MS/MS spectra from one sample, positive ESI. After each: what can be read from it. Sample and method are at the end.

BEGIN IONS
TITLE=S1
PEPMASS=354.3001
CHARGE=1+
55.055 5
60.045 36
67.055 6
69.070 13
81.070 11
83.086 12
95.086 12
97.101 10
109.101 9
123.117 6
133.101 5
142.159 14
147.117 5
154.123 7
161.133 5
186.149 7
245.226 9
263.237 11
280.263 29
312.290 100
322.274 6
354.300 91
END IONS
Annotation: The ion is C21H40NO3+. Likely class: Fatty Acyls. tR 8.3 min.
Peak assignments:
- m/z 55.055 C4H7+
- m/z 60.045 C2H6NO+
- m/z 67.055 C5H7+
- m/z 69.070 C5H9+
- m/z 81.070 C6H9+
- m/z 83.086 C6H11+
- m/z 95.086 C7H11+
- m/z 97.101 C7H13+
- m/z 109.101 C8H13+
- m/z 142.159 C9H20N+
- m/z 154.123 C9H16NO+
- m/z 186.149 C10H20NO2+
- m/z 245.226 C18H29+
- m/z 263.237 C18H31O+
- m/z 280.263 C18H34NO+
- m/z 312.290 C19H38NO2+
- m/z 322.274 C20H36NO2+
- m/z 354.300 precursor

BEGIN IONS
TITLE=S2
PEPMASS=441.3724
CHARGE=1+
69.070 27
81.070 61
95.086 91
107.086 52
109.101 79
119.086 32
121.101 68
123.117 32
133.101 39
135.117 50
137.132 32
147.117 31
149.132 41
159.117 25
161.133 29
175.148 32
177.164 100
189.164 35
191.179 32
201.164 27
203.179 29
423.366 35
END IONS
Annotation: C30H49O2+; most likely C30H48O2 as [M+H]+. No structure assigned. Likely class: Prenol lipids. tR 8.1 min.
Peak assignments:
- m/z 69.070 C5H9+
- m/z 81.070 C6H9+
- m/z 95.086 C7H11+
- m/z 107.086 C8H11+
- m/z 109.101 C8H13+
- m/z 119.086 C9H11+
- m/z 137.132 C10H17+
- m/z 149.132 C11H17+
- m/z 175.148 C13H19+
- m/z 177.164 C13H21+
- m/z 189.164 C14H21+
- m/z 191.179 C14H23+
- m/z 201.164 C15H21+
- m/z 203.179 C15H23+
Structure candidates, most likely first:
- Soyaspongenol C, CC1(C)C=CC2(C)CCC3(C)C(=CCC4C5(C)CCC(O)C(C)(CO)C5CCC43C)C2C1 as [M+H]+, p=0.28
- soyasapogenol B, CC1(C)CC(O)C2(C)CCC3(C)C(=CCC4C5(C)CCC(O)C(C)(CO)C5CCC43C)C2C1 as [M+H-H2O]+, p=0.08
- CC1C(=O)CCC2C1(C)CCC1C2(C)CCC2(C)C3CC(C)(CO)CCC3(CO)CCC12C as [M+H-H2O]+, p=0.03
- something else, p=0.61

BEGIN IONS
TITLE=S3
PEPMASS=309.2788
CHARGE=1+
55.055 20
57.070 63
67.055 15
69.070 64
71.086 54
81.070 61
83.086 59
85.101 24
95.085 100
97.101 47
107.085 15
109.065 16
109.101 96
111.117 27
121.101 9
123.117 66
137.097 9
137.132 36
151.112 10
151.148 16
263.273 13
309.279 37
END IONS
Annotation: The ion is C20H37O2+. Likely class: Fatty Acyls. tR 8.6 min.
Peak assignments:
- m/z 55.055 C4H7+
- m/z 57.070 C4H9+
- m/z 67.055 C5H7+
- m/z 69.070 C5H9+
- m/z 71.086 C5H11+
- m/z 81.070 C6H9+
- m/z 83.086 C6H11+
- m/z 85.101 C6H13+
- m/z 95.085 C7H11+
- m/z 97.101 C7H13+
- m/z 107.085 C8H11+
- m/z 109.065 C7H9O+
- m/z 109.101 C8H13+
- m/z 111.117 C8H15+
- m/z 137.097 C9H13O+
- m/z 137.132 C10H17+
- m/z 151.112 C10H15O+
- m/z 151.148 C11H19+
- m/z 263.273 C19H35+
- m/z 309.279 precursor

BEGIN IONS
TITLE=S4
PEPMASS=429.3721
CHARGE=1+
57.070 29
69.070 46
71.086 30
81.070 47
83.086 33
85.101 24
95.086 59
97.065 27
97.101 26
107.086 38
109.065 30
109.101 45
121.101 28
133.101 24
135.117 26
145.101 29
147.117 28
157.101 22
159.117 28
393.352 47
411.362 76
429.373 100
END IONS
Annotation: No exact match. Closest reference: cholestan-6-oxo-3,5-diol (LMST01010126), CC(C)CCCC(C)C1CCC2C3CC(=O)C4(O)CC(O)CCC4(C)C3CCC12C ([M+H-H2O]+ 401.3414), shifted by +28.0313 (+C2H4). Ion formula C29H49O2+. The link is tentative. tR 8.6 min.
Peak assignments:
- m/z 57.070 C4H9+
- m/z 69.070 C5H9+
- m/z 71.086 C5H11+
- m/z 81.070 C6H9+
- m/z 83.086 C6H11+
- m/z 85.101 C6H13+
- m/z 95.086 C7H11+
- m/z 97.101 C7H13+
- m/z 107.086 C8H11+
- m/z 109.101 C8H13+
- m/z 157.101 C12H13+
- m/z 393.352 C29H45+
- m/z 411.362 C29H47O+
- m/z 429.373 precursor

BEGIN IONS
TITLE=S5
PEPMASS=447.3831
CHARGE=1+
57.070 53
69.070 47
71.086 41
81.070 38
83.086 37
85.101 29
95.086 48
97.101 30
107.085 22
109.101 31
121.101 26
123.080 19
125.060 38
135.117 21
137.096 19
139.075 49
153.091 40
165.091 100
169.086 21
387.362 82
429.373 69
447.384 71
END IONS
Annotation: The ion is C29H51O3+. tR 8.7 min.
Peak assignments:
- m/z 57.070 C4H9+
- m/z 69.070 C5H9+
- m/z 71.086 C5H11+
- m/z 81.070 C6H9+
- m/z 83.086 C6H11+
- m/z 85.101 C6H13+
- m/z 95.086 C7H11+
- m/z 97.101 C7H13+
- m/z 107.085 C8H11+
- m/z 109.101 C8H13+
- m/z 123.080 C8H11O+
- m/z 125.060 C7H9O2+
- m/z 137.096 C9H13O+
- m/z 139.075 C8H11O2+
- m/z 153.091 C9H13O2+
- m/z 165.091 C10H13O2+
- m/z 169.086 C9H13O3+
- m/z 387.362 C27H47O+
- m/z 429.373 C29H49O2+
- m/z 447.384 precursor

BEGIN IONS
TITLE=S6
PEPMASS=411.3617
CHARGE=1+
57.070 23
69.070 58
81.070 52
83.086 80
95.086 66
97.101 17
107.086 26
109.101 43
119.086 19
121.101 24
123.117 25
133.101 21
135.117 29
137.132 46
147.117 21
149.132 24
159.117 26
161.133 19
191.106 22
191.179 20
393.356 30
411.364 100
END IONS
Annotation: The ion is C29H47O+. tR 8.4 min.
Peak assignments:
- m/z 57.070 C4H9+
- m/z 69.070 C5H9+
- m/z 81.070 C6H9+
- m/z 83.086 C6H11+
- m/z 95.086 C7H11+
- m/z 97.101 C7H13+
- m/z 107.086 C8H11+
- m/z 109.101 C8H13+
- m/z 119.086 C9H11+
- m/z 137.132 C10H17+
- m/z 149.132 C11H17+
- m/z 191.179 C14H23+
- m/z 411.364 precursor

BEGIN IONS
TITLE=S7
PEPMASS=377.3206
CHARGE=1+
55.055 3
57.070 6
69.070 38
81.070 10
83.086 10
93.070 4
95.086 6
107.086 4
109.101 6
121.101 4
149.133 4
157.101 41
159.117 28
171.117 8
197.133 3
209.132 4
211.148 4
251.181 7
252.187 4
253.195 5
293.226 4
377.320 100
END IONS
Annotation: The ion is C28H41+. tR 8.8 min.
Peak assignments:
- m/z 55.055 C4H7+
- m/z 57.070 C4H9+
- m/z 69.070 C5H9+
- m/z 81.070 C6H9+
- m/z 83.086 C6H11+
- m/z 93.070 C7H9+
- m/z 95.086 C7H11+
- m/z 107.086 C8H11+
- m/z 109.101 C8H13+
- m/z 149.133 C11H17+
- m/z 157.101 C12H13+
- m/z 171.117 C13H15+
- m/z 197.133 C15H17+
- m/z 209.132 C16H17+
- m/z 211.148 C16H19+
- m/z 253.195 C19H25+
- m/z 293.226 C22H29+
- m/z 377.320 precursor
Structure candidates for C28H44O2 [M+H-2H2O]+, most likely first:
- CC1=C(C=CC2=CCCC3(C)C2CCC3C(C)C=CC(C)C(C)C)CC(O)CC1O, p=0.06
- CC(C)C(C)C=CC(C)C1CCC2C3=C(CCC21C)C1(C)CCC(O)CC1(O)C=C3 (in silico), p=0.05
- something else, p=0.89

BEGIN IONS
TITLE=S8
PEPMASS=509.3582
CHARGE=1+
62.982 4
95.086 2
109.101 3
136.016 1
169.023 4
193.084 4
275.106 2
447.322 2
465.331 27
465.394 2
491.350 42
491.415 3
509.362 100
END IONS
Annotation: No annotation. tR 8.9 min.

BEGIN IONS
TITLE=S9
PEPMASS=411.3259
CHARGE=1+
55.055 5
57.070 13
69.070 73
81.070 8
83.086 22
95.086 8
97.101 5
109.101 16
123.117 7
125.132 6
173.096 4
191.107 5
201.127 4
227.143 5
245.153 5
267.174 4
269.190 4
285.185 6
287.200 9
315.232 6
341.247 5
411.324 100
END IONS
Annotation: C28H43O2+; most likely C28H42O2 as [M+H]+. No structure assigned. Likely class: Steroids and steroid derivatives. tR 8.6 min.
Peak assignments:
- m/z 55.055 C4H7+
- m/z 57.070 C4H9+
- m/z 69.070 C5H9+
- m/z 81.070 C6H9+
- m/z 83.086 C6H11+
- m/z 95.086 C7H11+
- m/z 97.101 C7H13+
- m/z 109.101 C8H13+
- m/z 125.132 C9H17+
- m/z 173.096 C12H13O+
- m/z 191.107 C12H15O2+
- m/z 201.127 C14H17O+
- m/z 227.143 C16H19O+
- m/z 245.153 C16H21O2+
- m/z 267.174 C19H23O+
- m/z 269.190 C19H25O+
- m/z 285.185 C19H25O2+
- m/z 287.200 C19H27O2+
- m/z 315.232 C21H31O2+
- m/z 341.247 C23H33O2+
- m/z 411.324 precursor
Structure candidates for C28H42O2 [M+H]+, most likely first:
- cyathisterone, CC(C)C(C)C=CC(C)C1CCC2C3=CC(=O)C4CC(=O)CCC4(C)C3CCC21C, p=0.08
- CC(C)C(C)C=CC(C)C1CCC2C3=CC=C4CC(O)CCC4(C)C3C(=O)CC21C, p=0.04
- something else, p=0.88

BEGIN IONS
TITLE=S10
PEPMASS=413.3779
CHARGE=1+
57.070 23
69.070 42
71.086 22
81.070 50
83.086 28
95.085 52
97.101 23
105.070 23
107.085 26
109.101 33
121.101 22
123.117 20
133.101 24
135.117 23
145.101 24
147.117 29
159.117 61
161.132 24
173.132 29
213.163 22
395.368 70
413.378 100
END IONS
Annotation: The ion is C29H49O+. Likely class: Steroids and steroid derivatives. tR 8.6 min.
Peak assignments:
- m/z 57.070 C4H9+
- m/z 69.070 C5H9+
- m/z 71.086 C5H11+
- m/z 81.070 C6H9+
- m/z 83.086 C6H11+
- m/z 95.085 C7H11+
- m/z 97.101 C7H13+
- m/z 105.070 C8H9+
- m/z 107.085 C8H11+
- m/z 109.101 C8H13+
- m/z 213.163 C16H21+
- m/z 395.368 C29H47+
- m/z 413.378 precursor

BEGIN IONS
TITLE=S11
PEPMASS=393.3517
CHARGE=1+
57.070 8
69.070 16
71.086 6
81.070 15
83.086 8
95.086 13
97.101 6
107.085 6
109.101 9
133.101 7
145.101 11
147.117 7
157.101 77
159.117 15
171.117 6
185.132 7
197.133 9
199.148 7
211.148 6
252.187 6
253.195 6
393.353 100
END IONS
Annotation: The ion is C29H45+. Another ion of the same compound would help confirm this. tR 8.6 min.
Peak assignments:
- m/z 57.070 C4H9+
- m/z 69.070 C5H9+
- m/z 71.086 C5H11+
- m/z 81.070 C6H9+
- m/z 83.086 C6H11+
- m/z 95.086 C7H11+
- m/z 97.101 C7H13+
- m/z 107.085 C8H11+
- m/z 109.101 C8H13+
- m/z 157.101 C12H13+
- m/z 171.117 C13H15+
- m/z 185.132 C14H17+
- m/z 197.133 C15H17+
- m/z 199.148 C15H19+
- m/z 211.148 C16H19+
- m/z 253.195 C19H25+
- m/z 393.353 precursor

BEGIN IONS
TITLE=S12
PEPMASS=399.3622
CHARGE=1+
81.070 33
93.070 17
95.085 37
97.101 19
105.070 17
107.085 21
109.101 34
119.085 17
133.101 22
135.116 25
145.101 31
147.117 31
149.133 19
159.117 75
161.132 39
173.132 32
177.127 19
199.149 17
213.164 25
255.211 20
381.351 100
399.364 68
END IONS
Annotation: The ion is C28H47O+. tR 8.9 min.
Peak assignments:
- m/z 81.070 C6H9+
- m/z 93.070 C7H9+
- m/z 95.085 C7H11+
- m/z 97.101 C7H13+
- m/z 105.070 C8H9+
- m/z 107.085 C8H11+
- m/z 109.101 C8H13+
- m/z 119.085 C9H11+
- m/z 149.133 C11H17+
- m/z 177.127 C12H17O+
- m/z 199.149 C15H19+
- m/z 213.164 C16H21+
- m/z 255.211 C19H27+
- m/z 381.351 C28H45+
- m/z 399.364 precursor
Structure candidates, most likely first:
- ergosta-5,7-dien-3betabeta-ol, CC(C)C(C)CCC(C)C1CCC2C3=CC=C4CC(O)CCC4(C)C3CCC21C as [M+H]+, p=0.09
- CC(C)C(C)CCC(C)C1CCC2C3C(O)C(O)C4CC(O)CCC4(C)C3CCC12C as [M+H-2H2O]+ (in silico), p=0.03
- something else, p=0.88

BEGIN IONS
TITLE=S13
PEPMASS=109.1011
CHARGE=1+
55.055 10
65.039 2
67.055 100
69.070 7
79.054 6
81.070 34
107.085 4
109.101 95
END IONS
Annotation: The ion is C8H13+. Possibly formed in the source. tR 8.4 min.
Peak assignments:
- m/z 55.055 C4H7+
- m/z 67.055 C5H7+
- m/z 69.070 C5H9+
- m/z 79.054 C6H7+
- m/z 81.070 C6H9+
- m/z 109.101 precursor

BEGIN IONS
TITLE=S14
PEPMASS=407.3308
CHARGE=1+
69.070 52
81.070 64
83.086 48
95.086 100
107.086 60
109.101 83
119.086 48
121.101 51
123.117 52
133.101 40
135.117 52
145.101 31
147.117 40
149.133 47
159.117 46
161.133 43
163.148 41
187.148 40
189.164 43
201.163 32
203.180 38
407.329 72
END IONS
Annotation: The ion is C29H43O+. tR 8.1 min.
Peak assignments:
- m/z 69.070 C5H9+
- m/z 81.070 C6H9+
- m/z 83.086 C6H11+
- m/z 95.086 C7H11+
- m/z 107.086 C8H11+
- m/z 109.101 C8H13+
- m/z 119.086 C9H11+
- m/z 149.133 C11H17+
- m/z 163.148 C12H19+
- m/z 187.148 C14H19+
- m/z 189.164 C14H21+
- m/z 201.163 C15H21+
- m/z 203.180 C15H23+
- m/z 407.329 precursor

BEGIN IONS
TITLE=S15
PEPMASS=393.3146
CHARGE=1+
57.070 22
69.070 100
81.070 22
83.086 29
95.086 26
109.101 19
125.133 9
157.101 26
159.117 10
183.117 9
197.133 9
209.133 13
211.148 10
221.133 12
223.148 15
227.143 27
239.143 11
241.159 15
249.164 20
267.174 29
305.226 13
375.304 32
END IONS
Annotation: The ion is C28H41O+. tR 8.1 min.
Peak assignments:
- m/z 57.070 C4H9+
- m/z 69.070 C5H9+
- m/z 81.070 C6H9+
- m/z 83.086 C6H11+
- m/z 95.086 C7H11+
- m/z 109.101 C8H13+
- m/z 125.133 C9H17+
- m/z 157.101 C12H13+
- m/z 183.117 C14H15+
- m/z 197.133 C15H17+
- m/z 209.133 C16H17+
- m/z 211.148 C16H19+
- m/z 221.133 C17H17+
- m/z 223.148 C17H19+
- m/z 227.143 C16H19O+
- m/z 239.143 C17H19O+
- m/z 241.159 C17H21O+
- m/z 249.164 C19H21+
- m/z 267.174 C19H23O+
- m/z 305.226 C23H29+
- m/z 375.304 C28H39+

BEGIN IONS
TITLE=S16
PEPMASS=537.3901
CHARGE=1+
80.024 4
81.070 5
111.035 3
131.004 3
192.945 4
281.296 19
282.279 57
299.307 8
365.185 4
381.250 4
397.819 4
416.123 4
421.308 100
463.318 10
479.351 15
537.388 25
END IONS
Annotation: Unknown. tR 8.8 min.

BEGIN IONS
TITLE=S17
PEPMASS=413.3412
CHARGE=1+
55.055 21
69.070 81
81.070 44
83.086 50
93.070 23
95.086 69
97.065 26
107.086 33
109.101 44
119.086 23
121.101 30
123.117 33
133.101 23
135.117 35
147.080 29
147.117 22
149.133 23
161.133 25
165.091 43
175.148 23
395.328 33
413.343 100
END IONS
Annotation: Ion formula probably C28H45O2+. tR 8.1 min.
Peak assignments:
- m/z 55.055 C4H7+
- m/z 69.070 C5H9+
- m/z 81.070 C6H9+
- m/z 83.086 C6H11+
- m/z 93.070 C7H9+
- m/z 95.086 C7H11+
- m/z 97.065 C6H9O+
- m/z 107.086 C8H11+
- m/z 109.101 C8H13+
- m/z 119.086 C9H11+
- m/z 147.080 C10H11O+
- m/z 149.133 C11H17+
- m/z 165.091 C10H13O2+
- m/z 175.148 C13H19+
- m/z 413.343 precursor

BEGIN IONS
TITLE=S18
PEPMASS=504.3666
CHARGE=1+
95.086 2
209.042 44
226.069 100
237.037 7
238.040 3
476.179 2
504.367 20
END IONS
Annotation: No confident match or formula. tR 8.7 min.

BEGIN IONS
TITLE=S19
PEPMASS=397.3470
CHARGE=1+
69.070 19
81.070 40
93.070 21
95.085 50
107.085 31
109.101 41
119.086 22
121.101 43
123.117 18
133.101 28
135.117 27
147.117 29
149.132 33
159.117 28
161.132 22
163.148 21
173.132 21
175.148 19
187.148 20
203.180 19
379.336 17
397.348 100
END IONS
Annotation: The ion is C28H45O+. Likely class: Steroids and steroid derivatives. tR 8.5 min.
Peak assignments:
- m/z 69.070 C5H9+
- m/z 81.070 C6H9+
- m/z 93.070 C7H9+
- m/z 95.085 C7H11+
- m/z 107.085 C8H11+
- m/z 109.101 C8H13+
- m/z 119.086 C9H11+
- m/z 149.132 C11H17+
- m/z 163.148 C12H19+
- m/z 175.148 C13H19+
- m/z 187.148 C14H19+
- m/z 203.180 C15H23+
- m/z 379.336 C28H43+
- m/z 397.348 precursor
Structure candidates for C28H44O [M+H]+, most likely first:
- ergosta-5,7,24(28)-trien-3beta-ol, C=C(CCC(C)C1CCC2C3=CC=C4CC(O)CCC4(C)C3CCC21C)C(C)C, p=0.08
- Vitamin D2, C=C1CCC(O)CC1=CC=C1CCCC2(C)C1CCC2C(C)C=CC(C)C(C)C, p=0.05
- something else, p=0.87

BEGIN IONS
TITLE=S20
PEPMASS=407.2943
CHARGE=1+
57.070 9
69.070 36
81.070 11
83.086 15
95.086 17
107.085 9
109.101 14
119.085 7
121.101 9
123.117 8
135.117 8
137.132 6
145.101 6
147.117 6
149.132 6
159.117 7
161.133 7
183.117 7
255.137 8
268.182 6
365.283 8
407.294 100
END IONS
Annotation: The ion is C28H39O2+. Another ion of the same compound would help confirm this. tR 8.5 min.
Peak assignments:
- m/z 57.070 C4H9+
- m/z 69.070 C5H9+
- m/z 81.070 C6H9+
- m/z 83.086 C6H11+
- m/z 95.086 C7H11+
- m/z 107.085 C8H11+
- m/z 109.101 C8H13+
- m/z 119.085 C9H11+
- m/z 137.132 C10H17+
- m/z 149.132 C11H17+
- m/z 183.117 C14H15+
- m/z 255.137 C17H19O2+
- m/z 268.182 C19H24O+•
- m/z 365.283 C26H37O+
- m/z 407.294 precursor

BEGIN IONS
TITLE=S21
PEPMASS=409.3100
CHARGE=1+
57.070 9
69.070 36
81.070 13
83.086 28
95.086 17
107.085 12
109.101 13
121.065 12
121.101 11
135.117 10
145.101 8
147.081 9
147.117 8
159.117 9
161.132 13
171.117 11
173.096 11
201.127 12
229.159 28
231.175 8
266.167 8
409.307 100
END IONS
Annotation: Unknown. tR 8.2 min.

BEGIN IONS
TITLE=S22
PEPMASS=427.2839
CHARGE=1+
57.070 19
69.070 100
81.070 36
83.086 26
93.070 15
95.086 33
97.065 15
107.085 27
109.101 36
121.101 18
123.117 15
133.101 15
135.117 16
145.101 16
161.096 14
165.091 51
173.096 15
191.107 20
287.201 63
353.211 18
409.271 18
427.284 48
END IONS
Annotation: The ion is C27H39O4+. tR 8.3 min.
Peak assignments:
- m/z 57.070 C4H9+
- m/z 69.070 C5H9+
- m/z 81.070 C6H9+
- m/z 83.086 C6H11+
- m/z 93.070 C7H9+
- m/z 95.086 C7H11+
- m/z 97.065 C6H9O+
- m/z 107.085 C8H11+
- m/z 109.101 C8H13+
- m/z 161.096 C11H13O+
- m/z 165.091 C10H13O2+
- m/z 173.096 C12H13O+
- m/z 191.107 C12H15O2+
- m/z 287.201 C19H27O2+
- m/z 353.211 C23H29O3+
- m/z 427.284 precursor

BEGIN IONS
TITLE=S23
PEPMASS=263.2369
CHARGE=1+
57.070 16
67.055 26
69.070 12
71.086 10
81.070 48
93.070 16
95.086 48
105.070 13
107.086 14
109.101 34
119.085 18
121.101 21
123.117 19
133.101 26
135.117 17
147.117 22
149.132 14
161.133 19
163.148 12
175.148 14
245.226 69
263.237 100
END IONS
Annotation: The ion is C18H31O+. Likely class: Fatty Acyls. tR 8.3 min.
Peak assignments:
- m/z 57.070 C4H9+
- m/z 67.055 C5H7+
- m/z 69.070 C5H9+
- m/z 71.086 C5H11+
- m/z 81.070 C6H9+
- m/z 93.070 C7H9+
- m/z 95.086 C7H11+
- m/z 105.070 C8H9+
- m/z 107.086 C8H11+
- m/z 109.101 C8H13+
- m/z 119.085 C9H11+
- m/z 149.132 C11H17+
- m/z 163.148 C12H19+
- m/z 175.148 C13H19+
- m/z 245.226 C18H29+
- m/z 263.237 precursor

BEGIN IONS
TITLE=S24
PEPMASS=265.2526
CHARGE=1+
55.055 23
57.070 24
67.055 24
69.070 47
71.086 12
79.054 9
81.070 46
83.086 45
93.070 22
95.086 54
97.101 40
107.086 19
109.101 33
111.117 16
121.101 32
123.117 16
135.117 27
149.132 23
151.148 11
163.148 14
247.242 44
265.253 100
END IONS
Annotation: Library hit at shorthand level: FA 18:1 | C18H34O2 | [M+H-H2O]+. The chain is known only by its carbons and double bonds. tR 8.4 min.
Peak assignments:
- m/z 55.055 C4H7+
- m/z 57.070 C4H9+
- m/z 67.055 C5H7+
- m/z 69.070 C5H9+
- m/z 71.086 C5H11+
- m/z 79.054 C6H7+
- m/z 81.070 C6H9+
- m/z 83.086 C6H11+
- m/z 93.070 C7H9+
- m/z 95.086 C7H11+
- m/z 97.101 C7H13+
- m/z 107.086 C8H11+
- m/z 109.101 C8H13+
- m/z 111.117 C8H15+
- m/z 149.132 C11H17+
- m/z 151.148 C11H19+
- m/z 163.148 C12H19+
- m/z 247.242 C18H31+
- m/z 265.253 precursor

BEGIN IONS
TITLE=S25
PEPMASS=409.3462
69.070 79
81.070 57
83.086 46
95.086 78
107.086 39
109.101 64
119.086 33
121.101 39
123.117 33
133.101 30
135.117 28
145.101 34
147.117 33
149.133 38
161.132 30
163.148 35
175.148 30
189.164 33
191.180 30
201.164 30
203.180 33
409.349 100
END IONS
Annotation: Unknown. tR 8.4 min.

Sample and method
Source given for the study: environmental samples
Instrument: Q Exactive
This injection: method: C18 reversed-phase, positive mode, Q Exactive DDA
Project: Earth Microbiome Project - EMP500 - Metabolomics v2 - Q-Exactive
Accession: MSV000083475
